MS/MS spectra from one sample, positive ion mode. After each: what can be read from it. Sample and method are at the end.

{"Title": "F1", "SelectedIonMz": 390.2860, "Charge": "1+", "mz": [83.0857, 88.0393, 95.0857, 97.1015, 106.0500, 109.1013, 249.2216, 336.2531, 354.2646, 372.2739], "rel_int": [4, 12, 6, 4, 100, 5, 5, 5, 25, 4], "assignment": ["", "C3H6NO2+", "C7H11+", "C7H13+", "C3H8NO3+", "C8H13+", "C17H29O+", "C20H34NO3+ (3 H2O lost)", "C20H36NO4+ (2 H2O lost)", ""]}
-> Likely formula C20H39NO6 ([M+H]+, ion C20H40NO6+). Confidence 0.99. Observed at 3.8 min.

{"Title": "F2", "SelectedIonMz": 434.2543, "Charge": "1+", "mz": [81.0701, 95.0853, 173.1328, 202.1073, 241.1960, 251.1789, 269.1900, 297.1839, 315.1965, 434.2487], "rel_int": [8, 5, 5, 6, 7, 37, 100, 25, 37, 39], "assignment": ["C6H9+", "C7H11+", "C13H17+", "C9H16NO4+", "C18H25+", "C19H23+", "C19H25O+", "C20H25O2+", "C20H27O3+", ""]}
-> Ion formula C24H36NO6+; adduct and structure open. Likely class: Prenol lipids. Confidence 0.97. Observed at 3.8 min.

{"Title": "F3", "SelectedIonMz": 372.2747, "Charge": "1+", "mz": [83.0858, 88.0395, 95.0856, 97.1011, 106.0499, 111.1169, 267.2318, 336.2519, 354.2647, 372.2757], "rel_int": [9, 14, 10, 4, 100, 4, 9, 4, 39, 5], "assignment": ["C6H11+", "C3H6NO2+", "C7H11+", "C7H13+", "C3H8NO3+", "C8H15+", "C17H31O2+", "C20H34NO3+ (2 H2O lost)", "C20H36NO4+ (H2O lost)", "precursor"]}
-> Likely formula C20H37NO5 ([M+H]+, ion C20H38NO5+). Likely class: Carboxylic acids and derivatives. Confidence 0.95. Observed at 3.8 min.

{"Title": "F4", "SelectedIonMz": 321.0967, "Charge": "1+", "mz": [161.0599, 175.0756, 177.0544, 201.0546, 205.0500, 219.0649, 229.0495, 247.0601, 277.1070, 321.0948], "rel_int": [100, 32, 7, 41, 23, 8, 21, 29, 7, 8], "assignment": ["C10H9O2+", "C11H11O2+", "C10H9O3+", "C12H9O3+", "C11H9O4+", "C12H11O4+", "C13H9O4+ (C3H8O3 lost)", "C13H11O5+ (C3H6O2 lost)", "C15H17O5+ (CO2 lost)", "precursor"]}
-> Ion formula C16H17O7+; adduct and structure open. Confidence 1.00. Observed at 3.9 min.

{"Title": "F5", "SelectedIonMz": 352.2100, "Charge": "1+", "mz": [109.1011, 116.0706, 162.0541, 185.1324, 195.1387, 306.1099, 306.2057, 324.1195, 334.2010, 352.2146], "rel_int": [5, 33, 5, 6, 20, 8, 100, 14, 16, 47], "assignment": ["C8H13+", "C5H10NO2+", "C9H8NO2+", "C14H17+", "C12H19O2+", "", "C18H28NO3+ (CH2O2 lost)", "", "C19H28NO4+ (H2O lost)", "precursor"]}
-> Likely formula C19H29NO5 ([M+H]+, ion C19H30NO5+). Likely class: Carboxylic acids and derivatives. Confidence 0.93. Observed at 4.0 min.

{"Title": "F6", "SelectedIonMz": 203.1067, "Charge": "1+", "mz": [105.0700, 117.0699, 129.0699, 131.0856, 142.0778, 144.0934, 157.1013, 159.1170, 185.0962, 203.1067], "rel_int": [14, 10, 6, 30, 10, 16, 39, 100, 42, 10], "assignment": ["C8H9+ (C5H6O2 lost)", "C9H9+ (C4H6O2 lost)", "C10H9+ (C3H6O2 lost)", "C10H11+ (C3H4O2 lost)", "", "C11H12+•", "C12H13+ (CH2O2 lost)", "C12H15+ (CO2 lost)", "C13H13O+ (H2O lost)", "precursor"]}
-> Ion formula C13H15O2+; adduct and structure open. Confidence 1.00. Observed at 4.0 min.

{"Title": "F7", "SelectedIonMz": 314.2681, "Charge": "1+", "mz": [81.0701, 95.0855, 109.1013, 121.1009, 141.1273, 251.2373, 278.2480, 296.2580, 314.2686], "rel_int": [10, 7, 5, 2, 4, 4, 16, 64, 100], "assignment": ["C6H9+", "C7H11+", "C8H13+", "", "C9H17O+", "C17H31O+ (CH5NO2 lost)", "C18H32NO+ (2 H2O lost)", "C18H34NO2+ (H2O lost)", "precursor"]}
-> Ion formula C18H36NO3+; adduct and structure open. Confidence 0.99. Observed at 4.0 min.

{"Title": "F8", "SelectedIonMz": 342.2279, "Charge": "1+", "mz": [81.0701, 88.0397, 95.0854, 106.0499, 107.0858, 109.1013, 219.1749, 237.1848, 324.2167, 342.2295], "rel_int": [41, 7, 42, 100, 12, 18, 8, 75, 65, 12], "assignment": ["C6H9+", "C3H6NO2+", "C7H11+", "C3H8NO3+", "C8H11+", "C8H13+", "C15H23O+", "C15H25O2+", "C18H30NO4+ (H2O lost)", "precursor"]}
-> Level 3: related to FA 15:1 amide of serine, with +O -H2 (+13.9793 Da). Formula C18H31NO5, [M+H]+. The formula is firmer than the structure. Observed at 4.0 min.

{"Title": "F9", "SelectedIonMz": 293.2100, "Charge": "1+", "mz": [105.0697, 107.0856, 133.1008, 151.1118, 156.0685, 220.1121, 247.1227, 257.1897, 275.1999, 293.2102], "rel_int": [16, 51, 16, 100, 28, 43, 64, 17, 74, 46], "assignment": ["C8H9+", "C8H11+", "C10H13+", "C10H15O+", "", "", "", "C18H25O+ (2 H2O lost)", "C18H27O2+ (H2O lost)", "precursor"]}
-> Ion formula C18H29O3+; adduct and structure open. Confidence 0.93. Observed at 4.0 min.

{"Title": "F10", "SelectedIonMz": 240.0842, "Charge": "1+", "mz": [86.0602, 87.0442, 158.0814, 172.0969, 180.0637, 240.0846], "rel_int": [4, 86, 40, 100, 3, 17], "assignment": ["", "C4H7O2+", "C7H12NO3+ (C2H3NaO2 lost)", "C8H14NO3+ (CHNaO2 lost)", "", "precursor"]}
-> Likely formula C9H15NO5 ([M+Na]+, ion C9H15NNaO5+). Likely class: Carboxylic acids and derivatives. This ion alone may not settle the call. Confidence 0.92. Observed at 4.1 min.

{"Title": "F11", "SelectedIonMz": 402.2850, "Charge": "1+", "mz": [81.0701, 85.1012, 88.0395, 95.0855, 106.0499, 109.1012, 113.0961, 261.2221, 279.2314, 366.2642], "rel_int": [12, 5, 13, 15, 100, 6, 5, 6, 13, 25], "assignment": ["C6H9+", "C6H13+", "C3H6NO2+", "C7H11+", "C3H8NO3+", "C8H13+", "C7H13O+", "C18H29O+", "C18H31O2+", "C21H36NO4+ (2 H2O lost)"]}
-> Likely formula C21H39NO6 ([M+H]+, ion C21H40NO6+). Confidence 1.00. Observed at 4.1 min.

{"Title": "F12", "SelectedIonMz": 404.2435, "Charge": "1+", "mz": [185.1327, 223.1484, 243.2108, 253.1950, 257.1897, 263.1792, 271.2055, 281.1897, 299.2001, 404.2434], "rel_int": [10, 11, 22, 31, 10, 28, 31, 95, 100, 43], "assignment": ["C14H17+", "C17H19+", "C18H27+", "C19H25+", "C18H25O+", "C20H23+", "C19H27O+", "C20H25O+", "C20H27O2+", "precursor"]}
-> Ion formula C23H34NO5+; adduct and structure open. Confidence 0.96. Observed at 4.1 min.

{"Title": "F13", "SelectedIonMz": 632.3199, "Charge": "1+", "mz": [76.0219, 109.1016, 151.1119, 162.0223, 173.1177, 179.0488, 233.0593, 293.2108, 307.2262, 308.0906], "rel_int": [22, 19, 56, 29, 28, 39, 14, 100, 14, 48], "assignment": ["C2H6NS+", "C8H13+", "C10H15O+", "C5H8NO3S+", "C9H17O3+", "", "", "C18H29O3+", "C19H31O3+", ""]}
-> Ion formula C29H50N3O10S+; adduct and structure open. Confidence 0.96. Observed at 4.1 min.

{"Title": "F14", "SelectedIonMz": 496.3482, "Charge": "1+", "mz": [86.0602, 188.0919, 204.0868, 206.1025, 358.2960, 424.3063, 442.3166, 460.3269, 478.3376, 496.3488], "rel_int": [34, 28, 25, 98, 24, 22, 46, 76, 100, 69], "assignment": ["C4H8NO+", "C8H14NO4+", "C8H14NO5+", "C8H16NO5+", "C20H40NO4+", "C24H42NO5+ (H8O4 lost)", "C24H44NO6+ (3 H2O lost)", "C24H46NO7+ (2 H2O lost)", "C24H48NO8+ (H2O lost)", "precursor"]}
-> Likely formula C24H49NO9 ([M+H]+, ion C24H50NO9+). Confidence 0.81. Observed at 4.2 min.

{"Title": "F15", "SelectedIonMz": 557.1659, "Charge": "1+", "mz": [109.0285, 145.0285, 169.0497, 177.0549], "rel_int": [3, 23, 13, 100], "assignment": ["", "C9H5O2+", "C8H9O4+", "C10H9O3+"]}
-> Ion formula C28H29O12+; adduct and structure open. Confidence 0.91. Observed at 4.2 min.

{"Title": "F16", "SelectedIonMz": 255.1591, "Charge": "1+", "mz": [95.0855, 109.1012, 125.0958, 137.0961, 139.0754, 149.1328, 151.1484, 167.1432, 195.1380, 255.1598], "rel_int": [4, 15, 5, 5, 11, 10, 10, 8, 100, 10], "assignment": ["C7H11+", "C8H13+", "C8H13O+", "C9H13O+", "C8H11O2+", "C11H17+", "C11H19+", "C11H19O+ (C3H4O3 lost)", "C12H19O2+ (C2H4O2 lost)", "precursor"]}
-> Likely formula C14H22O4 ([M+H]+, ion C14H23O4+). Confidence 0.91. Observed at 4.2 min.

{"Title": "F17", "SelectedIonMz": 298.2006, "Charge": "1+", "mz": [109.1012, 136.1124, 137.0961, 165.0906, 182.1178, 183.1017, 224.1291, 238.1803, 256.1906, 298.2004], "rel_int": [12, 22, 12, 19, 39, 12, 14, 44, 100, 29], "assignment": ["C8H13+", "C9H14N+", "C9H13O+", "C10H13O2+", "C10H16NO2+", "C10H15O3+", "C12H18NO3+ (C4H10O lost)", "C14H24NO2+ (C2H4O2 lost)", "C14H26NO3+ (C2H2O lost)", "precursor"]}
-> Best ion formula, uncertain: C16H28NO4+. Confidence 0.81. Observed at 4.2 min.

{"Title": "F18", "SelectedIonMz": 251.1640, "Charge": "1+", "mz": [91.0544, 95.0857, 105.0699, 109.1013, 127.1117, 141.0545, 177.1273, 177.1637, 205.1591, 251.1641], "rel_int": [19, 20, 54, 99, 100, 18, 22, 21, 61, 24], "assignment": ["C7H7+", "C7H11+", "C8H9+", "C8H13+", "C8H15O+", "C7H9O3+", "C12H17O+ (C3H6O2 lost)", "C13H21+ (C2H2O3 lost)", "C14H21O+ (CH2O2 lost)", "precursor"]}
-> Ion formula C15H23O3+; adduct and structure open. Confidence 1.00. Observed at 4.2 min.

{"Title": "F19", "SelectedIonMz": 360.2747, "Charge": "1+", "mz": [102.0551, 120.0656, 162.1280, 163.1312, 206.9384, 210.7525, 257.1938, 324.2532, 342.2630], "rel_int": [30, 100, 5, 4, 3, 4, 4, 5, 12], "assignment": ["C4H8NO2+", "C4H10NO3+", "C11H16N+", "", "", "", "", "C19H34NO3+ (2 H2O lost)", "C19H36NO4+ (H2O lost)"]}
-> Likely formula C19H37NO5 ([M+H]+, ion C19H38NO5+). Likely class: Carboxylic acids and derivatives. Confidence 0.98. Observed at 4.2 min.
Chance of each structure for C19H37NO5 [M+H]+: CC(O)C(NC(=O)CCCCCCCCCCCCCCO)C(=O)O (in silico), p=0.09; CCCCCCCCCCCCC(O)CC(=O)NC(C(=O)O)C(C)O (in silico), p=0.05; 4-hydroxy-2-(3-hydroxypentadecanoylamino)butanoic acid, CCCCCCCCCCCCC(O)CC(=O)NC(CCO)C(=O)O (in silico), p=0.03; not listed, p=0.83

{"Title": "F20", "SelectedIonMz": 291.1952, "Charge": "1+", "mz": [81.0701, 109.0646, 119.0854, 131.0856, 135.0803, 145.1011, 147.0805, 172.0968, 273.1844, 291.1946], "rel_int": [40, 26, 44, 27, 45, 37, 37, 30, 66, 100], "assignment": ["C6H9+", "C7H9O+", "C9H11+", "C10H11+", "C9H11O+", "C11H13+", "C10H11O+", "", "C18H25O2+ (H2O lost)", "precursor"]}
-> Ion formula C18H27O3+; adduct and structure open. Confidence 1.00. Observed at 4.2 min.

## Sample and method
Source: Zea mays, Bacillus subtilis
Mass spectrometer: Q-Exactive
Preparation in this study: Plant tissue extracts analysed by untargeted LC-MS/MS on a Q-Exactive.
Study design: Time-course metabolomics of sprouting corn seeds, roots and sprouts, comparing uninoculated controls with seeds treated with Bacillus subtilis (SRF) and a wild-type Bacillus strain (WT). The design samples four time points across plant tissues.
Time: time point T4
Material: seed
Study: Corn Time Laps II
